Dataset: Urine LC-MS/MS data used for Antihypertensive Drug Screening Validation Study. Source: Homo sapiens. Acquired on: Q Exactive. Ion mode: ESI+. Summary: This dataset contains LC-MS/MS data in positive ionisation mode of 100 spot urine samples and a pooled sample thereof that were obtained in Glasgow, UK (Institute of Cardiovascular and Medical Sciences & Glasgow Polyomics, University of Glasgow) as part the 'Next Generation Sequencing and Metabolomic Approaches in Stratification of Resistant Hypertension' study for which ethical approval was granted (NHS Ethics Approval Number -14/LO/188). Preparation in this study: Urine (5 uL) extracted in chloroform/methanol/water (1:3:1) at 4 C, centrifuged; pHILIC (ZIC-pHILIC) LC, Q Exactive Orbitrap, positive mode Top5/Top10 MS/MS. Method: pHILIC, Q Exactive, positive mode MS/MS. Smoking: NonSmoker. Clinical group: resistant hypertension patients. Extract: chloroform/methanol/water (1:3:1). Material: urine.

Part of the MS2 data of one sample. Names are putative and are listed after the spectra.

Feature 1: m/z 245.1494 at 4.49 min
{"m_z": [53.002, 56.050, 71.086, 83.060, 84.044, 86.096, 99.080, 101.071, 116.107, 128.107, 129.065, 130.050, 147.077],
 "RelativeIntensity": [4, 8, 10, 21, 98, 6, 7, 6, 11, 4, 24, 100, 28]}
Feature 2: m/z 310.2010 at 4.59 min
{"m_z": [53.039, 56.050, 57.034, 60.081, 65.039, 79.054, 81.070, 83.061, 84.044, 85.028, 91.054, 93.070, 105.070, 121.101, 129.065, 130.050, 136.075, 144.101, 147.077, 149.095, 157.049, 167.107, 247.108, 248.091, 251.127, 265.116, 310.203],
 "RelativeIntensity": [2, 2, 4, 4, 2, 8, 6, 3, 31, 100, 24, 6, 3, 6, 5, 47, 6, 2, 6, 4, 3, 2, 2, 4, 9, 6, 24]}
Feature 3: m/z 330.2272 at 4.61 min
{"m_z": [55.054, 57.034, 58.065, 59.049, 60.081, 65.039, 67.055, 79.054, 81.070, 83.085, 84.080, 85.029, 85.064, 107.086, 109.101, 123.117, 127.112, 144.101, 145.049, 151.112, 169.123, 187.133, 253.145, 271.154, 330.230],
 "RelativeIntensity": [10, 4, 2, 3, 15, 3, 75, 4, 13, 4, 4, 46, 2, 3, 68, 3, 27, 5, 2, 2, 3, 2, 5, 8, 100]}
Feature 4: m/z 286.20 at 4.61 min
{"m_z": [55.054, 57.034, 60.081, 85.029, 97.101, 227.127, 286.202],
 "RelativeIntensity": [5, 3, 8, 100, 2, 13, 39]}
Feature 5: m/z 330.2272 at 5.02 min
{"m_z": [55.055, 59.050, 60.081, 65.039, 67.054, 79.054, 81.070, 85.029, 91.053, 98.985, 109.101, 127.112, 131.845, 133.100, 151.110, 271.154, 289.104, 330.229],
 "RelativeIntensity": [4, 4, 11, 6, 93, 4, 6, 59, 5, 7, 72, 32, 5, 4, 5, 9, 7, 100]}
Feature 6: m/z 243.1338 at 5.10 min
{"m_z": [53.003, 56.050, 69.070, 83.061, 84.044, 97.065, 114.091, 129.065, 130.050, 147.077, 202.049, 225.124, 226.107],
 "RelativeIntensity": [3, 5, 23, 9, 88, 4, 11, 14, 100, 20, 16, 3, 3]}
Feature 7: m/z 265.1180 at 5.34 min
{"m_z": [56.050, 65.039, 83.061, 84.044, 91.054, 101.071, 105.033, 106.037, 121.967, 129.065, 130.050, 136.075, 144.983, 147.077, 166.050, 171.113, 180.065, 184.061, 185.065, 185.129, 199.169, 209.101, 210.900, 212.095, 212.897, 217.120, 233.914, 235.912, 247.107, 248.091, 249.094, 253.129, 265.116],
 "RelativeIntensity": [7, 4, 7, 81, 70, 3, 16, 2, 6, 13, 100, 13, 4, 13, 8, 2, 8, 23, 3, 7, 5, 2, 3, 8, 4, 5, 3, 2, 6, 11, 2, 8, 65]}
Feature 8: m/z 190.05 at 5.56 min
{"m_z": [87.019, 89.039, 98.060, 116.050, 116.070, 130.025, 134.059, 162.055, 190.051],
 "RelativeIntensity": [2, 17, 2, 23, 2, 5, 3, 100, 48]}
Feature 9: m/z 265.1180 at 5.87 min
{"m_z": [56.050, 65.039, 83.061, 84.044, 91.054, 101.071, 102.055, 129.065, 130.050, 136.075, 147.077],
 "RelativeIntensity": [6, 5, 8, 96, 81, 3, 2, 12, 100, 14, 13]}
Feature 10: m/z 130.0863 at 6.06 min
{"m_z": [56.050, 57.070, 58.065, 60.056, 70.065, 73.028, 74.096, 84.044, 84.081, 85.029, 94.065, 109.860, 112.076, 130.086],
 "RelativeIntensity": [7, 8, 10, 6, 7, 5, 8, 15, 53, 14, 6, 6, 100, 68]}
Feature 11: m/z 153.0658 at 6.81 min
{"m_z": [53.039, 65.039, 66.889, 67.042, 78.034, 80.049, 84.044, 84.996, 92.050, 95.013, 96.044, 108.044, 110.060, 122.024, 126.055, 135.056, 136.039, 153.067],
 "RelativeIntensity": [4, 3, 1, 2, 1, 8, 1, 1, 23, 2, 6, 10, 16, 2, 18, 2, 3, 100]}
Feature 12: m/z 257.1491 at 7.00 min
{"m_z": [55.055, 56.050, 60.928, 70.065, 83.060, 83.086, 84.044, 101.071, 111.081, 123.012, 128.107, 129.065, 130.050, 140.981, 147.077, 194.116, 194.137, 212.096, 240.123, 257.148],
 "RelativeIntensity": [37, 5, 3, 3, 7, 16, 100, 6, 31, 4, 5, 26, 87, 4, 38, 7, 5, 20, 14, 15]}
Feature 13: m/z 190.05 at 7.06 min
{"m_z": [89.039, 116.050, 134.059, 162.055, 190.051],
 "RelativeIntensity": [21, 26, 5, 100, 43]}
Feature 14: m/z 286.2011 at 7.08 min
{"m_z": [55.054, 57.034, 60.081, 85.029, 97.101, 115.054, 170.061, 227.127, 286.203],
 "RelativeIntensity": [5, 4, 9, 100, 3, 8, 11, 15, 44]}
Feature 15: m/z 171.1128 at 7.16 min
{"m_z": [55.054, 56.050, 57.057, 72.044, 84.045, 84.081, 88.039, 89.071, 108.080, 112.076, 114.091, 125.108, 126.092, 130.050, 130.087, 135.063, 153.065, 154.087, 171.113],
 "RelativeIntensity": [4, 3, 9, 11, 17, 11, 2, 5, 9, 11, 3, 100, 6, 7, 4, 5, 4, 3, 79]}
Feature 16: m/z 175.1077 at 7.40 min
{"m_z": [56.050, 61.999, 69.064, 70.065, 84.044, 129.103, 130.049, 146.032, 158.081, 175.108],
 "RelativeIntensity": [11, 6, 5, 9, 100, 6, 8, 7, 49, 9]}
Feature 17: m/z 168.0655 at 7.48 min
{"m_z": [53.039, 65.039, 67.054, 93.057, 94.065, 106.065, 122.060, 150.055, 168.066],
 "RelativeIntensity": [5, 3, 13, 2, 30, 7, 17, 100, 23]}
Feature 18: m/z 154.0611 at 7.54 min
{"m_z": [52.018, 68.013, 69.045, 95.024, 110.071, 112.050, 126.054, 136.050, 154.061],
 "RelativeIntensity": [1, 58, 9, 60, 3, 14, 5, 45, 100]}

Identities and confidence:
1 (245.1494): C11H20N2O4, [M+H]+, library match (level 2). SMILES CCCCCC(=O)NC(CCC(N)=O)C(=O)O.
Peaks:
m/z 71.086 C5H11+ (piece *CCCCC)
m/z 83.060 C4H7N2+
m/z 84.044 C4H6NO+
m/z 99.080 C6H11O+ (piece *C(=O)CCCCC)
m/z 101.071 C4H9N2O+
m/z 116.107 C6H14NO+ (piece *NC(=O)CCCCC)
m/z 129.065 C5H9N2O2+
m/z 130.050 C5H8NO3+ (piece *C(CCC(N)=O)C(=O)O)
m/z 147.077 C5H11N2O3+ (piece *NC(CCC(N)=O)C(=O)O)
2 (310.2010): Lipid: CAR 10:3 (C17H27NO4, [M+H]+). Double-bond position and branching are not determined.
Peaks:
m/z 60.081 C3H10N+
m/z 79.054 C6H7+
m/z 81.070 C6H9+
m/z 84.044 C4H6NO+
m/z 85.028 C4H5O2+
m/z 91.054 C7H7+
m/z 93.070 C7H9+
m/z 121.101 C9H13+
m/z 130.050 C5H8NO3+
m/z 136.075 C8H10NO+
m/z 149.095 C10H13O+
m/z 251.127 C14H19O4+
m/z 310.203 precursor
3 (330.2272): acylcarnitine; CAR 10:1;O; C17H31NO5; [M+H]+.
Peaks:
m/z 55.054 C4H7+
m/z 57.034 C3H5O+
m/z 59.049 C3H7O+
m/z 60.081 C3H10N+
m/z 65.039 C5H5+
m/z 67.055 C5H7+
m/z 79.054 C6H7+
m/z 81.070 C6H9+
m/z 83.085 C6H11+
m/z 84.080 C5H10N+
m/z 85.029 C4H5O2+
m/z 109.101 C8H13+
m/z 127.112 C8H15O+
m/z 144.101 C7H14NO2+
m/z 169.123 C10H17O2+
m/z 271.154 C14H23O5+
m/z 330.230 precursor
4 (286.2000): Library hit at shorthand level: CAR 8:1 | C15H27NO4 | [M+H]+. (acylcarnitine).
Peaks:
m/z 55.054 C4H7+
m/z 60.081 C3H10N+
m/z 85.029 C4H5O2+
m/z 97.101 C7H13+
m/z 227.127 C12H19O4+
m/z 286.202 precursor
5 (330.2272): Lipid: CAR 10:1;O (C17H31NO5, [M+H]+).
Peaks:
m/z 55.055 C4H7+
m/z 59.050 C3H7O+
m/z 60.081 C3H10N+
m/z 65.039 C5H5+
m/z 67.054 C5H7+
m/z 79.054 C6H7+
m/z 81.070 C6H9+
m/z 85.029 C4H5O2+
m/z 91.053 C7H7+
m/z 109.101 C8H13+
m/z 127.112 C8H15O+
m/z 133.100 C10H13+
m/z 271.154 C14H23O5+
m/z 330.229 precursor
6 (243.1338): C11H18N2O4, [M+H]+, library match (level 2). SMILES CCCC=CC(=O)NC(CCC(N)=O)C(=O)O.
Peaks:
m/z 69.070 C5H9+ (piece *C=CCCC)
m/z 83.061 C4H7N2+
m/z 84.044 C4H6NO+
m/z 97.065 C6H9O+ (piece *C(=O)C=CCCC)
m/z 114.091 C6H12NO+ (piece *NC(=O)C=CCCC)
m/z 129.065 C5H9N2O2+
m/z 130.050 C5H8NO3+ (piece *C(CCC(N)=O)C(=O)O)
m/z 147.077 C5H11N2O3+ (piece *NC(CCC(N)=O)C(=O)O)
m/z 225.124 C11H17N2O3+
m/z 226.107 C11H16NO4+
7 (265.1180): Level 3: C13H16N2O4 | [M+H]+ | Phenylacetylglutamine or isomer | NC(=O)CCC(NC(=O)Cc1ccccc1)C(=O)O. Compound class: Carboxylic acids and derivatives.
Peaks:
m/z 56.050 C3H6N+
m/z 83.061 C4H7N2+
m/z 84.044 C4H6NO+
m/z 91.054 C7H7+
m/z 101.071 C4H9N2O+
m/z 129.065 C5H9N2O2+
m/z 130.050 C5H8NO3+
m/z 136.075 C8H10NO+
m/z 147.077 C5H11N2O3+
m/z 247.107 C13H15N2O3+
m/z 265.116 precursor
8 (190.0500): [M+H]+, C10H7NO3, O=C(O)c1cc(=O)c2ccccc2[nH]1, Kynurenic acid [level 2]. Belongs to Organoheterocyclic compounds / Quinolines and derivatives.
Peaks:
m/z 89.039 C7H5+
m/z 116.050 C8H6N+
m/z 134.059 C8H8NO+
m/z 162.055 C9H8NO2+
m/z 190.051 precursor
9 (265.1180): [M+H]+ of Phenylacetylglutamine (C13H16N2O4); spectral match. NC(=O)CCC(NC(=O)Cc1ccccc1)C(=O)O. Compound class: Organic acids and derivatives > Carboxylic acids and derivatives.
Peaks:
m/z 56.050 C3H6N+
m/z 65.039 C5H5+
m/z 83.061 C4H7N2+
m/z 84.044 C4H6NO+
m/z 91.054 C7H7+ benzyl/tropylium
m/z 101.071 C4H9N2O+
m/z 102.055 C4H8NO2+
m/z 129.065 C5H9N2O2+
m/z 130.050 C5H8NO3+ (piece *C(CCC(N)=O)C(=O)O)
m/z 136.075 C8H10NO+ (piece *NC(=O)Cc1ccccc1)
m/z 147.077 C5H11N2O3+ (piece *NC(CCC(N)=O)C(=O)O)
10 (130.0863): Formula C6H11NO2, ion [M+H]+. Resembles N,N-Dimethylacetoacetamide (CC(=O)CC(=O)N(C)C) but not peak for peak; possibly an isomer. (Lipids and lipid-like molecules > Fatty Acyls).
Peaks:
m/z 56.050 C3H6N+
m/z 70.065 C4H8N+
m/z 84.081 C5H10N+
m/z 85.029 C4H5O2+
m/z 112.076 C6H10NO+
m/z 130.086 precursor
11 (153.0658): Tentative: N1-Methyl-2-pyridone-5-carboxamide (C7H8N2O2, [M+H]+), Cn1cc(C(=N)O)ccc1=O, or a close isomer. Class: Pyridines and derivatives.
Peaks:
m/z 53.039 C4H5+
m/z 65.039 C5H5+
m/z 78.034 C5H4N+
m/z 80.049 C5H6N+
m/z 84.044 C4H6NO+
m/z 92.050 C6H6N+
m/z 108.044 C6H6NO+
m/z 110.060 C6H8NO+
m/z 122.024 C6H4NO2+
m/z 135.056 C7H7N2O+
m/z 136.039 C7H6NO2+
m/z 153.067 precursor
12 (257.1491): C12H20N2O4, [M+H]+, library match (level 2). SMILES C(CCC(N)=O)(NC(=O)C=CCCCC)C(=O)O.
Peaks:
m/z 55.055 C4H7+
m/z 83.060 C4H7N2+
m/z 83.086 C6H11+ (piece *C=CCCCC)
m/z 84.044 C4H6NO+
m/z 101.071 C4H9N2O+
m/z 111.081 C7H11O+ (piece *C(=O)C=CCCCC)
m/z 128.107 C7H14NO+ (piece *NC(=O)C=CCCCC)
m/z 129.065 C5H9N2O2+
m/z 130.050 C5H8NO3+ (piece *C(CCC(N)=O)C(=O)O)
m/z 147.077 C5H11N2O3+ (piece *NC(CCC(N)=O)C(=O)O)
m/z 240.123 C12H18NO4+
m/z 257.148 precursor
13 (190.0500): Neutral formula C10H7NO3 ([M+H]+); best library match Kynurenic acid, SMILES O=C(O)c1cc(=O)c2ccccc2[nH]1. (Organoheterocyclic compounds > Quinolines and derivatives).
Peaks:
m/z 89.039 C7H5+
m/z 116.050 C8H6N+
m/z 134.059 C8H8NO+
m/z 162.055 C9H8NO2+
m/z 190.051 precursor
14 (286.2011): CAR 8:1, C15H27NO4, [M+H]+; acylcarnitine by its class-specific fragments. Double-bond position and branching are not determined.
Peaks:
m/z 55.054 C4H7+
m/z 57.034 C3H5O+
m/z 60.081 C3H10N+
m/z 85.029 C4H5O2+
m/z 115.054 C9H7+
m/z 286.203 precursor
15 (171.1128): Unassigned.
16 (175.1077): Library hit: Theanine; C7H14N2O3; [M+H]+; CCNC(=O)CCC(N)C(=O)O. Could also be N-Alpha-Acetyl-Ornithine (CC(=O)NC(CCCN)C(=O)O). (Carboxylic acids and derivatives).
Peaks:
m/z 56.050 C3H6N+
m/z 84.044 C4H6NO+
m/z 129.103 C6H13N2O+
m/z 158.081 C7H12NO3+
m/z 175.108 precursor
17 (168.0655): [M+H]+, C8H9NO3, Cc1ncc(CO)c(C=O)c1O, Pyridoxal [level 2]. Belongs to Organoheterocyclic compounds / Pyridines and derivatives.
Peaks:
m/z 53.039 C4H5+
m/z 65.039 C5H5+
m/z 67.054 C5H7+
m/z 94.065 C6H8N+
m/z 106.065 C7H8N+
m/z 122.060 C7H8NO+
m/z 150.055 C8H8NO2+
m/z 168.066 precursor
18 (154.0611): No confident match or formula.
